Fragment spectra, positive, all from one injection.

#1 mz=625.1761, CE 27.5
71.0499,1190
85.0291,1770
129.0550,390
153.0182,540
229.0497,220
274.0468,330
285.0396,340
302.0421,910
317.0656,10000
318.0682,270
[M+H]+ of isorhamnetin-3-O-rutinoside (C28H32O16); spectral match. COc1cc(-c2oc3cc(O)cc(O)c3c(=O)c2OC2OC(COC3OC(C)C(O)C(O)C3O)C(O)C(O)C2O)ccc1O The isomer COc1cc(-c2oc3cc(O)cc(O)c3c(=O)c2OCC2OC(OC3OC(C)C(O)C(O)C3O)C(O)C(O)C2O)ccc1O fits about as well. Belongs to Flavonoids.
Peak assignments: 317.0656 C16H13O7+; 285.0396 C15H9O6+; 229.0497 C13H9O4+; 153.0182 C7H5O4+; 129.0550 C6H9O3+; 85.0291 C4H5O2+; 71.0499 C4H7O+

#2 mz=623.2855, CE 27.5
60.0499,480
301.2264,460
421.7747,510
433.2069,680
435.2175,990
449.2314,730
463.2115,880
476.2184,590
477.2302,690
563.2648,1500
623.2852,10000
No annotation.

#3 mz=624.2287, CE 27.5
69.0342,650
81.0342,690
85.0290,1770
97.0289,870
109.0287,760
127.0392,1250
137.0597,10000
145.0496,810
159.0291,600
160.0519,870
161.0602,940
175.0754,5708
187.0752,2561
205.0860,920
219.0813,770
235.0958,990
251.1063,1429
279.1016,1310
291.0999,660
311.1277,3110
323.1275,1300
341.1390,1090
Likely formula C29H34O14 ([M+NH4]+, ion C29H38NO14+). (p = 0.94).
Peak assignments: 341.1390 C20H21O5+; 323.1275 C20H19O4+; 311.1277 C19H19O4+; 279.1016 C18H15O3+; 251.1063 C17H15O2+; 235.0958 C13H15O4+; 219.0813 C16H11O+; 205.0860 C12H13O3+; 187.0752 C12H11O2+; 175.0754 C11H11O2+; 161.0602 C10H9O2+; 159.0291 C6H7O5+; 145.0496 C6H9O4+; 137.0597 C8H9O2+; 127.0392 C6H7O3+; 109.0287 C6H5O2+; 97.0289 C5H5O2+; 85.0290 C4H5O2+; 81.0342 C5H5O+; 69.0342 C4H5O+

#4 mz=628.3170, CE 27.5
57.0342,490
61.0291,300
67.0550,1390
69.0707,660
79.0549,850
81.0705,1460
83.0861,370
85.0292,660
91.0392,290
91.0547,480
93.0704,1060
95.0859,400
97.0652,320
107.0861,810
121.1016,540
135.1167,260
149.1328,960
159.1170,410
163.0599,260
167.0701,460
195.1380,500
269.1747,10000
Likely formula C27H46O15 ([M+NH4]+, ion C27H50NO15+). (p = 0.99).
Peak assignments: 269.1747 C15H25O4+; 195.1380 C12H19O2+; 167.0701 C9H11O3+; 159.1170 C12H15+; 149.1328 C11H17+; 121.1016 C9H13+; 107.0861 C8H11+; 95.0859 C7H11+; 93.0704 C7H9+; 91.0547 C7H7+; 85.0292 C4H5O2+; 81.0705 C6H9+; 79.0549 C6H7+; 69.0707 C5H9+; 67.0550 C5H7+; 57.0342 C3H5O+

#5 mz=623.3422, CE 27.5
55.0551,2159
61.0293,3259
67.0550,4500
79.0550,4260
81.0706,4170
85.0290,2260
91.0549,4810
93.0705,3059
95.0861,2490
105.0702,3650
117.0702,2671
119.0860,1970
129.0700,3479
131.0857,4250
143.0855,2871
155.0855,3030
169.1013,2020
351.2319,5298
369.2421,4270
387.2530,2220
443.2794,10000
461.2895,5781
The ion is C33H51O11+. (p = 0.97).
Peak assignments: 461.2895 C27H41O6+; 443.2794 C27H39O5+; 387.2530 C24H35O4+; 369.2421 C24H33O3+; 351.2319 C24H31O2+; 169.1013 C13H13+; 155.0855 C12H11+; 143.0855 C11H11+; 131.0857 C10H11+; 129.0700 C10H9+; 119.0860 C9H11+; 117.0702 C9H9+; 105.0702 C8H9+; 95.0861 C7H11+; 93.0705 C7H9+; 91.0549 C7H7+; 85.0290 C4H5O2+; 81.0706 C6H9+; 79.0550 C6H7+; 67.0550 C5H7+; 61.0293 C2H5O2+; 55.0551 C4H7+

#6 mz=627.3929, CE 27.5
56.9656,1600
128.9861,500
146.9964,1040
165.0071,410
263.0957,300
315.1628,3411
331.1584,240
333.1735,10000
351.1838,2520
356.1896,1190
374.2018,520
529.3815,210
Unassigned.

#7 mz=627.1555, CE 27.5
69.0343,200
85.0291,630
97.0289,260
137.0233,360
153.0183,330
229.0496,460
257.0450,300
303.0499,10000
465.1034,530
[M+H]+ of C27H30O17: Quercetin 3-O-sophoroside, O=c1c(OC2OC(CO)C(O)C(O)C2OC2OC(CO)C(O)C(O)C2O)c(-c2ccc(O)c(O)c2)oc2cc(O)cc(O)c12, or an isomer much like it. Class: Flavonoids. (p = 0.96).
Candidates for C27H30O17 [M+H]+, with the chance of each: 24% q-Gal-glu, O=c1c(OC2OC(CO)C(O)C(O)C2O)c(-c2ccc(O)c(O)c2)oc2cc(OC3OC(CO)C(O)C(O)C3O)cc(O)c12; 7% Quercetin 3-gentiobioside, O=c1c(OC2OC(COC3OC(CO)C(O)C(O)C3O)C(O)C(O)C2O)c(-c2ccc(O)c(O)c2)oc2cc(O)cc(O)c12; 7% Quercetin 3-O-sophoroside, O=c1c(OC2OC(CO)C(O)C(O)C2OC2OC(CO)C(O)C(O)C2O)c(-c2ccc(O)c(O)c2)oc2cc(O)cc(O)c12; 4% Quercetin-3,4'-O-di-beta-glucoside, O=c1c(OC2OC(CO)C(O)C(O)C2O)c(-c2ccc(OC3OC(CO)C(O)C(O)C3O)c(O)c2)oc2cc(O)cc(O)c12; 4% Quercetin 3-beta-laminaribioside, O=c1c(OC2OC(CO)C(O)C(OC3OC(CO)C(O)C(O)C3O)C2O)c(-c2ccc(O)c(O)c2)oc2cc(O)cc(O)c12; 54% something else
Peak assignments: 465.1034 C21H21O12+; 303.0499 C15H11O7+; 229.0496 C13H9O4+; 85.0291 C4H5O2+

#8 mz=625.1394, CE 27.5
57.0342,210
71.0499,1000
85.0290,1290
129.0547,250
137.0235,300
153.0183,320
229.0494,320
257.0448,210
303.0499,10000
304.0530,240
The ion is C27H29O17+. Class: Flavonoids. (p = 1.00).
Peak assignments: 303.0499 C15H11O7+; 85.0290 C4H5O2+; 71.0499 C4H7O+

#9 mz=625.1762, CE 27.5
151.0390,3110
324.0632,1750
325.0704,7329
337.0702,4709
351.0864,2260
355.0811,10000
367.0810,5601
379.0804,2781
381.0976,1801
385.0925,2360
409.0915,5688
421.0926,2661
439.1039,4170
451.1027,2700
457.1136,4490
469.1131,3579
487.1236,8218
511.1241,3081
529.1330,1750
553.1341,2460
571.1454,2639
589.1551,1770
The ion is C28H33O16+. (p = 1.00).
Peak assignments: 589.1551 C28H29O14+; 571.1454 C28H27O13+; 553.1341 C28H25O12+; 529.1330 C26H25O12+; 511.1241 C26H23O11+; 487.1236 C24H23O11+; 457.1136 C23H21O10+; 385.0925 C20H17O8+; 381.0976 C21H17O7+; 367.0810 C20H15O7+; 355.0811 C19H15O7+; 351.0864 C20H15O6+; 337.0702 C19H13O6+; 325.0704 C18H13O6+; 324.0632 C18H12O6+•; 151.0390 C8H7O3+

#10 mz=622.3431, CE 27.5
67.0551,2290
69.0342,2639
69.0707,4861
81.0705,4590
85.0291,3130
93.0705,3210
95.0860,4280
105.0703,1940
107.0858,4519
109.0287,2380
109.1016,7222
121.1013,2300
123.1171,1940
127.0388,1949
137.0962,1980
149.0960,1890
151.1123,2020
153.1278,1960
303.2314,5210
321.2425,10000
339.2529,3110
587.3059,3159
Likely formula C29H48O13 ([M+NH4]+, ion C29H52NO13+). (p = 0.95).
Peak assignments: 587.3059 C29H47O12+; 339.2529 C20H35O4+; 321.2425 C20H33O3+; 303.2314 C20H31O2+; 153.1278 C10H17O+; 151.1123 C10H15O+; 149.0960 C10H13O+; 137.0962 C9H13O+; 127.0388 C6H7O3+; 123.1171 C9H15+; 121.1013 C9H13+; 109.1016 C8H13+; 109.0287 C6H5O2+; 107.0858 C8H11+; 105.0703 C8H9+; 95.0860 C7H11+; 93.0705 C7H9+; 85.0291 C4H5O2+; 81.0705 C6H9+; 69.0707 C5H9+; 69.0342 C4H5O+; 67.0551 C5H7+

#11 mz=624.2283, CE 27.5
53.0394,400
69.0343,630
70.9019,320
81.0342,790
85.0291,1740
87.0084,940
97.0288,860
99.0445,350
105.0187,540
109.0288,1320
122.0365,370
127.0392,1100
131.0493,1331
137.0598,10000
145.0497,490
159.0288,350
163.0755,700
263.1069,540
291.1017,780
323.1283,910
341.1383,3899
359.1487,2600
Likely formula C29H34O14 ([M+NH4]+, ion C29H38NO14+). Class: Lignan glycosides. (p = 0.97).
Peak assignments: 359.1487 C20H23O6+; 341.1383 C20H21O5+; 323.1283 C20H19O4+; 291.1017 C19H15O3+; 263.1069 C18H15O2+; 163.0755 C10H11O2+; 145.0497 C6H9O4+; 137.0598 C8H9O2+; 131.0493 C9H7O+; 127.0392 C6H7O3+; 109.0288 C6H5O2+; 105.0187 C3H5O4+; 97.0288 C5H5O2+; 87.0084 C3H3O3+; 85.0291 C4H5O2+; 81.0342 C5H5O+; 69.0343 C4H5O+; 53.0394 C4H5+

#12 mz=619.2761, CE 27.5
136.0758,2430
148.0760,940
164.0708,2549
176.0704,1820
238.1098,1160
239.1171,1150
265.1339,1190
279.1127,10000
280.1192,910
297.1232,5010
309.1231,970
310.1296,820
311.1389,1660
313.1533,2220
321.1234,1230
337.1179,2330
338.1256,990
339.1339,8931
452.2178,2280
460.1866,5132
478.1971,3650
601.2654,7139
Likely formula C33H38N4O8 ([M+H]+, ion C33H39N4O8+). Class: Tetrapyrroles and derivatives. (p = 0.93).
Candidates for C33H38N4O8 [M+H]+, with the chance of each: 17% C=CC1=C(C)C(Cc2[nH]c(C3c4[nH]c(CC5NC(=O)C(C)=C5CCO)c(C)c4C(=O)C3C(=O)O)c(CCC(=O)O)c2C)NC1=O (in silico); 83% something else
Peak assignments: 601.2654 C33H37N4O7+; 478.1971 C26H28N3O6+; 460.1866 C26H26N3O5+; 452.2178 C25H30N3O5+; 339.1339 C19H19N2O4+; 337.1179 C19H17N2O4+; 321.1234 C19H17N2O3+; 311.1389 C18H19N2O3+; 310.1296 C15H20NO6+; 309.1231 C18H17N2O3+; 297.1232 C17H17N2O3+; 279.1127 C17H15N2O2+; 265.1339 C17H17N2O+; 239.1171 C15H15N2O+; 238.1098 C15H14N2O+•; 176.0704 C10H10NO2+; 164.0708 C9H10NO2+; 148.0760 C9H10NO+; 136.0758 C8H10NO+

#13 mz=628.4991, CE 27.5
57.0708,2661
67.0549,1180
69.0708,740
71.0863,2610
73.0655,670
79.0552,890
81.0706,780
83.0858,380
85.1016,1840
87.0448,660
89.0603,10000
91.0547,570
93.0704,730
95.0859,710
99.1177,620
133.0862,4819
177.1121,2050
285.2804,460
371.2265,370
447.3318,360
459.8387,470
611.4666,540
Likely formula C32H66O10 ([M+NH4]+, ion C32H70NO10+). Class: Organooxygen compounds. (p = 0.95).
Candidates for C32H66O10 [M+NH4]+, with the chance of each: 50% CCCCCCCCCCCCCCOCCOCCOCCOCCOCCOCCOCCOCCOCCO; 50% something else
Peak assignments: 177.1121 C8H17O4+; 133.0862 C6H13O3+; 99.1177 C7H15+; 95.0859 C7H11+; 93.0704 C7H9+; 91.0547 C7H7+; 89.0603 C4H9O2+; 87.0448 C4H7O2+; 85.1016 C6H13+; 81.0706 C6H9+; 79.0552 C6H7+; 73.0655 C4H9O+; 71.0863 C5H11+; 69.0708 C5H9+; 67.0549 C5H7+; 57.0708 C4H9+

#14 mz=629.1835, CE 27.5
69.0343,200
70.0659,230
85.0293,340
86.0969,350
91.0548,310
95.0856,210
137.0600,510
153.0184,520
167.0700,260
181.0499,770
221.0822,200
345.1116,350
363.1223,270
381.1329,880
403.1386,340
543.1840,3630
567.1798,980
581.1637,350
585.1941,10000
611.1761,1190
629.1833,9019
Likely formula C29H34O14 ([M+Na]+, ion C29H34NaO14+). (p = 0.91).
Peak assignments: 629.1833 precursor; 585.1941 C28H34NaO12+; 543.1840 C26H32NaO11+; 381.1329 C22H21O6+; 181.0499 C9H9O4+; 153.0184 C7H5O4+; 137.0600 C8H9O2+

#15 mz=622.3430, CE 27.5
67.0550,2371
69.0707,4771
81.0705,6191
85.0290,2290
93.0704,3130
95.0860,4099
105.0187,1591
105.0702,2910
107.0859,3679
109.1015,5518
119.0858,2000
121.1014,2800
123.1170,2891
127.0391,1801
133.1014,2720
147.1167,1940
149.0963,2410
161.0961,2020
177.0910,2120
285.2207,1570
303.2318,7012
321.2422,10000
Likely formula C29H48O13 ([M+NH4]+, ion C29H52NO13+). (p = 0.95).
Peak assignments: 321.2422 C20H33O3+; 303.2318 C20H31O2+; 285.2207 C20H29O+; 177.0910 C11H13O2+; 161.0961 C11H13O+; 149.0963 C10H13O+; 147.1167 C11H15+; 133.1014 C10H13+; 127.0391 C6H7O3+; 123.1170 C9H15+; 121.1014 C9H13+; 119.0858 C9H11+; 109.1015 C8H13+; 107.0859 C8H11+; 105.0702 C8H9+; 105.0187 C3H5O4+; 95.0860 C7H11+; 93.0704 C7H9+; 85.0290 C4H5O2+; 81.0705 C6H9+; 69.0707 C5H9+; 67.0550 C5H7+

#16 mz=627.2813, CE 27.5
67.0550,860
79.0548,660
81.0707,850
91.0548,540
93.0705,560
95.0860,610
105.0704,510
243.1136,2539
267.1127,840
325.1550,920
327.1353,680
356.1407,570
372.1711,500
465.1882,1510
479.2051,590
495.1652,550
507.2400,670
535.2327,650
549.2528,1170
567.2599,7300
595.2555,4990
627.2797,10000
Likely formula C35H38N4O7 ([M+H]+, ion C35H39N4O7+). Class: Tetrapyrroles and derivatives. (p = 0.95).
Candidates for C35H38N4O7 [M+H]+, with the chance of each: 11% C=CC1=C(C)C(=CC2=NC(=C3c4[nH]c(Cc5[nH]c(C=O)c(C)c5CC)c(C)c4C(=O)C3C(=O)OC)C(CCC(=O)O)C2C)NC1=O; 89% something else
Peak assignments: 627.2797 precursor; 595.2555 C34H35N4O6+; 567.2599 C33H35N4O5+; 535.2327 C32H31N4O4+; 507.2400 C31H31N4O3+; 495.1652 C28H23N4O5+; 372.1711 C23H22N3O2+; 325.1550 C19H21N2O3+; 267.1127 C16H15N2O2+; 243.1136 C14H15N2O2+; 105.0704 C8H9+; 95.0860 C7H11+; 93.0705 C7H9+; 91.0548 C7H7+; 81.0707 C6H9+; 79.0548 C6H7+; 67.0550 C5H7+

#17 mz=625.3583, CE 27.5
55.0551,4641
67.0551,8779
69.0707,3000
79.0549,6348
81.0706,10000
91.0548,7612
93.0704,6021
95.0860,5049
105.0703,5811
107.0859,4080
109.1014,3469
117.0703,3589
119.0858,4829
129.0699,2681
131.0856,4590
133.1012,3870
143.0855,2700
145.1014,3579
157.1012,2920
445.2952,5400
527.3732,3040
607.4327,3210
The ion is C33H53O11+. (p = 0.99).
Peak assignments: 445.2952 C27H41O5+; 157.1012 C12H13+; 145.1014 C11H13+; 143.0855 C11H11+; 133.1012 C10H13+; 131.0856 C10H11+; 129.0699 C10H9+; 119.0858 C9H11+; 117.0703 C9H9+; 109.1014 C8H13+; 107.0859 C8H11+; 105.0703 C8H9+; 95.0860 C7H11+; 93.0704 C7H9+; 91.0548 C7H7+; 81.0706 C6H9+; 79.0549 C6H7+; 69.0707 C5H9+; 67.0551 C5H7+; 55.0551 C4H7+

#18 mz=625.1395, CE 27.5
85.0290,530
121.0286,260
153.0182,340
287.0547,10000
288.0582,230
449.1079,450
Likely formula C27H28O17 ([M+H]+, ion C27H29O17+). Class: Flavonoids. (p = 0.96).
Peak assignments: 449.1079 C21H21O11+; 287.0547 C15H11O6+; 85.0290 C4H5O2+

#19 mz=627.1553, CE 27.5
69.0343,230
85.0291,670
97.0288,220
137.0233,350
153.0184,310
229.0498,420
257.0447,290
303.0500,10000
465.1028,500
[M+H]+ of C27H30O17: Quercetin 3-O-sophoroside, O=c1c(OC2OC(CO)C(O)C(O)C2OC2OC(CO)C(O)C(O)C2O)c(-c2ccc(O)c(O)c2)oc2cc(O)cc(O)c12, or an isomer much like it. Class: Flavonoids. (p = 0.96).
Candidates for C27H30O17 [M+H]+, with the chance of each: 24% q-Gal-glu, O=c1c(OC2OC(CO)C(O)C(O)C2O)c(-c2ccc(O)c(O)c2)oc2cc(OC3OC(CO)C(O)C(O)C3O)cc(O)c12; 7% Quercetin 3-gentiobioside, O=c1c(OC2OC(COC3OC(CO)C(O)C(O)C3O)C(O)C(O)C2O)c(-c2ccc(O)c(O)c2)oc2cc(O)cc(O)c12; 7% Quercetin 3-O-sophoroside, O=c1c(OC2OC(CO)C(O)C(O)C2OC2OC(CO)C(O)C(O)C2O)c(-c2ccc(O)c(O)c2)oc2cc(O)cc(O)c12; 4% Quercetin-3,4'-O-di-beta-glucoside, O=c1c(OC2OC(CO)C(O)C(O)C2O)c(-c2ccc(OC3OC(CO)C(O)C(O)C3O)c(O)c2)oc2cc(O)cc(O)c12; 4% Quercetin 3-beta-laminaribioside, O=c1c(OC2OC(CO)C(O)C(OC3OC(CO)C(O)C(O)C3O)C2O)c(-c2ccc(O)c(O)c2)oc2cc(O)cc(O)c12; 54% something else
Peak assignments: 465.1028 C21H21O12+; 303.0500 C15H11O7+; 229.0498 C13H9O4+; 85.0291 C4H5O2+

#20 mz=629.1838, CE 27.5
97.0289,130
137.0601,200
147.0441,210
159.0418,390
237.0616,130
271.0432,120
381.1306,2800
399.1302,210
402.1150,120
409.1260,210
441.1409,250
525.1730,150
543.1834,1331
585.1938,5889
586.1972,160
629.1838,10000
Likely formula C29H34O14 ([M+Na]+, ion C29H34NaO14+). (p = 0.92).
Peak assignments: 629.1838 precursor; 585.1938 C28H34NaO12+; 543.1834 C26H32NaO11+; 381.1306 C20H22NaO6+; 159.0418 C8H8NaO2+

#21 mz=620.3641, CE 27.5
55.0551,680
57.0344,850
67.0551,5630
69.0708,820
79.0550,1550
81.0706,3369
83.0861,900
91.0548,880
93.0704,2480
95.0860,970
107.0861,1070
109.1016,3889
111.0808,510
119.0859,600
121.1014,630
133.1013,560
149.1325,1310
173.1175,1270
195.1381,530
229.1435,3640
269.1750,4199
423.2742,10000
Likely formula C30H50O12 ([M+NH4]+, ion C30H54NO12+). (p = 0.98).
Peak assignments: 423.2742 C24H39O6+; 269.1750 C15H25O4+; 229.1435 C12H21O4+; 195.1381 C12H19O2+; 173.1175 C9H17O3+; 149.1325 C11H17+; 133.1013 C10H13+; 121.1014 C9H13+; 119.0859 C9H11+; 111.0808 C7H11O+; 109.1016 C8H13+; 107.0861 C8H11+; 95.0860 C7H11+; 93.0704 C7H9+; 91.0548 C7H7+; 83.0861 C6H11+; 81.0706 C6H9+; 79.0550 C6H7+; 69.0708 C5H9+; 67.0551 C5H7+; 57.0344 C3H5O+; 55.0551 C4H7+

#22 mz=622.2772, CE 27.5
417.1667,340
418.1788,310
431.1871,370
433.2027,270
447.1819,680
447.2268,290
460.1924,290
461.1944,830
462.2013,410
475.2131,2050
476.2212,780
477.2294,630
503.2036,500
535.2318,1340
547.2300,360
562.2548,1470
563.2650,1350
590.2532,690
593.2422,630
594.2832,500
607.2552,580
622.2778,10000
Unknown.

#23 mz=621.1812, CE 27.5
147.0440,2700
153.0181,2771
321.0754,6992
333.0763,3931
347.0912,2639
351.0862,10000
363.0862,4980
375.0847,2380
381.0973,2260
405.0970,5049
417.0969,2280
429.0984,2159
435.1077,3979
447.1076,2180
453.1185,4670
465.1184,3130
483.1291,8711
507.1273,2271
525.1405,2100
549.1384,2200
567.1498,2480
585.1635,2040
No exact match. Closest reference: Vicenin 2, O=c1cc(-c2ccc(O)cc2)oc2c(C3OC(CO)C(O)C(O)C3O)c(O)c(C3OC(CO)C(O)C(O)C3O)c(O)c12 ([M+H]+ 595.1657), shifted by +26.0157 (+C2H2). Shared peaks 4, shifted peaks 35. That gives C29H32O15 ([M+H]+). Reads as C2H2 more (two carbons and a double bond). The link is tentative.
Peak assignments: 567.1498 C29H27O12+; 549.1384 C29H25O11+; 525.1405 C27H25O11+; 507.1273 C27H23O10+; 483.1291 C25H23O10+; 453.1185 C24H21O9+; 381.0973 C21H17O7+; 363.0862 C21H15O6+; 351.0862 C20H15O6+; 347.0912 C21H15O5+; 333.0763 C20H13O5+; 321.0754 C19H13O5+; 147.0440 C9H7O2+

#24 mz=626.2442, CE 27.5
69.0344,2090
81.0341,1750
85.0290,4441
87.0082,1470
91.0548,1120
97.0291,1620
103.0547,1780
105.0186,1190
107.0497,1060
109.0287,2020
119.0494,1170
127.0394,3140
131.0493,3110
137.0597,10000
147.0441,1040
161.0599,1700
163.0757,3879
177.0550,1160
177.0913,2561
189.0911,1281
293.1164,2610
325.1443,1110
Likely formula C29H36O14 ([M+NH4]+, ion C29H40NO14+). (p = 0.99).
Peak assignments: 325.1443 C20H21O4+; 293.1164 C19H17O3+; 189.0911 C12H13O2+; 177.0913 C11H13O2+; 177.0550 C10H9O3+; 163.0757 C10H11O2+; 161.0599 C10H9O2+; 147.0441 C9H7O2+; 137.0597 C8H9O2+; 131.0493 C9H7O+; 127.0394 C6H7O3+; 119.0494 C8H7O+; 109.0287 C6H5O2+; 107.0497 C7H7O+; 105.0186 C3H5O4+; 103.0547 C8H7+; 97.0291 C5H5O2+; 91.0548 C7H7+; 87.0082 C3H3O3+; 85.0290 C4H5O2+; 81.0341 C5H5O+; 69.0344 C4H5O+

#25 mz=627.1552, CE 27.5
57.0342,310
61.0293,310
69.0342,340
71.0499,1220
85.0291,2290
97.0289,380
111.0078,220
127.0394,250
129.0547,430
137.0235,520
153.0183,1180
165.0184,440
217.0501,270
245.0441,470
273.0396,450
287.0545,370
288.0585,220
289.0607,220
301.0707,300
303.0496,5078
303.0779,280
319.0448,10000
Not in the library, but it fragments like a known compound (CC1OC(OCC2OC(Oc3c(-c4cccc(O)c4O)oc4cc(O)cc(O)c4c3=O)C(O)C(O)C2O)C(O)C(O)C1O) offset by +15.9949 = +O. (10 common, 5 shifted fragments) Ion C27H31O17+, neutral C27H30O17. Most simply an extra oxygen (hydroxylated or oxidized form), position undetermined. Treat the relationship as a lead only. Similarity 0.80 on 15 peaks.
Peak assignments: 319.0448 C15H11O8+; 303.0496 C15H11O7+; 273.0396 C14H9O6+; 245.0441 C13H9O5+; 217.0501 C12H9O4+; 165.0184 C8H5O4+; 153.0183 C7H5O4+; 137.0235 C7H5O3+; 129.0547 C6H9O3+; 127.0394 C6H7O3+; 111.0078 C5H3O3+; 97.0289 C5H5O2+; 85.0291 C4H5O2+; 71.0499 C4H7O+; 69.0342 C4H5O+; 61.0293 C2H5O2+; 57.0342 C3H5O+

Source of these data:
Species named by the depositors: Indigofera bungeana
MS platform: Q Exactive
Data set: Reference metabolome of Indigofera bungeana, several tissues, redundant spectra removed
